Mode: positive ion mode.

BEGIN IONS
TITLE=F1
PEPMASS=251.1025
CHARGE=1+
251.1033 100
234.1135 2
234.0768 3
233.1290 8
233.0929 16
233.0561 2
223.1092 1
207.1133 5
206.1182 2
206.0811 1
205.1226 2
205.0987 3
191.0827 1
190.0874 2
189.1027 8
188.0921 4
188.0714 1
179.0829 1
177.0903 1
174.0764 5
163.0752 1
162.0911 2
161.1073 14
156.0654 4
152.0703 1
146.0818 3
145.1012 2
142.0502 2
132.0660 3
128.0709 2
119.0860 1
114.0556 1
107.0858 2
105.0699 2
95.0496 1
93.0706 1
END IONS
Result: Ion formula C12H15N2O4+; adduct and structure open. It comes off at 1.5 min.
Peaks:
  251.1033: C12H15N2O4+ (precursor)
  234.0768: C12H12NO4+ (loss of NH3)
  233.0929: C12H13N2O3+ (loss of H2O)
  223.1092: C11H15N2O3+ (loss of CO)
  207.1133: C11H15N2O2+ (loss of CO2)
  206.0811: C11H12NO3+ (loss of CH3NO)
  205.0987: C11H13N2O2+ (loss of CH2O2)
  191.0827: C10H11N2O2+ (loss of C2H4O2)
  190.0874: C11H12NO2+ (loss of CH3NO2)
  189.1027: C11H13N2O+ (loss of CH2O3)
  188.0714: C11H10NO2+ (loss of CH5NO2)
  179.0829: C9H11N2O2+ (loss of C3H4O2)
  174.0764: C7H12NO4+ (loss of C5H3N)
  163.0752: C10H11O2+ (loss of C2H4N2O2)
  162.0911: C10H12NO+ (loss of C2H3NO3)
  161.1073: C10H13N2+ (loss of C2H2O4)
  156.0654: C7H10NO3+ (loss of C5H5NO)
  152.0703: C8H10NO2+ (loss of C4H5NO2)
  146.0818: C6H12NO3+
  142.0502: C6H8NO3+
  132.0660: C5H10NO3+
  128.0709: C6H10NO2+
  119.0860: C9H11+
  114.0556: C5H8NO2+
  107.0858: C8H11+
  105.0699: C8H9+
  95.0496: C6H7O+
  93.0706: C7H9+

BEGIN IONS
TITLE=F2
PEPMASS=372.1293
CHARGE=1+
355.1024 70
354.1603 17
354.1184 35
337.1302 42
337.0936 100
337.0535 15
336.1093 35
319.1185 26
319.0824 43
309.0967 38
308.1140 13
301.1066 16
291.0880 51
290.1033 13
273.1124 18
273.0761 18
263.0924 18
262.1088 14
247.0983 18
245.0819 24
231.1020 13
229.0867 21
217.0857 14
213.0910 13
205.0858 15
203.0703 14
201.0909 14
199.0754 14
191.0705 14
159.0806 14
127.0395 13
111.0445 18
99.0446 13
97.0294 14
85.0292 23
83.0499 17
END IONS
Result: Ion formula C16H22NO9+; adduct and structure open. It comes off at 1.5 min.
Peaks:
  355.1024: C16H19O9+ (loss of NH3)
  354.1184: C16H20NO8+ (loss of H2O)
  337.0936: C16H17O8+ (loss of H2O + NH3)
  336.1093: C16H18NO7+ (loss of 2 H2O)
  319.0824: C16H15O7+ (loss of 2 H2O + NH3)
  308.1140: C15H18NO6+ (loss of CH2O2 + H2O)
  291.0880: C15H15O6+ (loss of CH7NO3)
  290.1033: C15H16NO5+ (loss of CH6O4)
  273.0761: C15H13O5+ (loss of CH9NO4)
  263.0924: C14H15O5+
  262.1088: C14H16NO4+
  247.0983: C14H15O4+
  245.0819: C14H13O4+
  231.1020: C14H15O3+
  229.0867: C14H13O3+
  213.0910: C14H13O2+
  205.0858: C12H13O3+
  203.0703: C12H11O3+
  201.0909: C13H13O2+
  199.0754: C13H11O2+
  191.0705: C11H11O3+
  159.0806: C11H11O+
  127.0395: C6H7O3+
  111.0445: C6H7O2+
  99.0446: C5H7O2+
  97.0294: C5H5O2+
  85.0292: C4H5O2+
  83.0499: C5H7O+

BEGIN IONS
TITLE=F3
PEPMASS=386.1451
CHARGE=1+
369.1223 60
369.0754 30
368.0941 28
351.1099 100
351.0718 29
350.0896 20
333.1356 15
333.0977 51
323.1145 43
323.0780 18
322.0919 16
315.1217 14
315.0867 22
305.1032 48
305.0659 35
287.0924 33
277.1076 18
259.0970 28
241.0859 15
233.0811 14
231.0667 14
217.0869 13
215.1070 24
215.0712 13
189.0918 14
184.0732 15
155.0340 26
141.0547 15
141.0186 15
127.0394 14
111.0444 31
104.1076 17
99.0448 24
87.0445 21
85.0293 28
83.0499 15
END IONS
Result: Ion C17H24NO9+, likely [M+NH4]+ of C17H20O9; structure open. It comes off at 1.6 min.
Peaks:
  351.1099: C17H19O8+ (loss of H2O + NH3)
  333.0977: C17H17O7+ (loss of 2 H2O + NH3)
  323.1145: C16H19O7+ (loss of CH5NO2)
  323.0780: C15H15O8+ (loss of C2H9NO)
  315.0867: C17H15O6+ (loss of H9NO3)
  305.1032: C16H17O6+ (loss of CH7NO3)
  305.0659: C15H13O7+ (loss of C2H11NO2)
  287.0924: C16H15O5+ (loss of CH9NO4)
  277.1076: C15H17O5+
  259.0970: C15H15O4+
  241.0859: C15H13O3+
  233.0811: C13H13O4+
  217.0869: C13H13O3+
  215.1070: C14H15O2+
  189.0918: C12H13O2+
  184.0732: C9H12O4+•
  155.0340: C7H7O4+
  141.0547: C7H9O3+
  141.0186: C6H5O4+
  127.0394: C6H7O3+
  111.0444: C6H7O2+
  99.0448: C5H7O2+
  87.0445: C4H7O2+
  85.0293: C4H5O2+
  83.0499: C5H7O+

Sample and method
Source given for the study: environmental samples
Acquired on: Q Exactive
Preparation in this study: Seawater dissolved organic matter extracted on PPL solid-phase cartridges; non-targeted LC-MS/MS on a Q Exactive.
Extract: PPL solid-phase extraction
Material: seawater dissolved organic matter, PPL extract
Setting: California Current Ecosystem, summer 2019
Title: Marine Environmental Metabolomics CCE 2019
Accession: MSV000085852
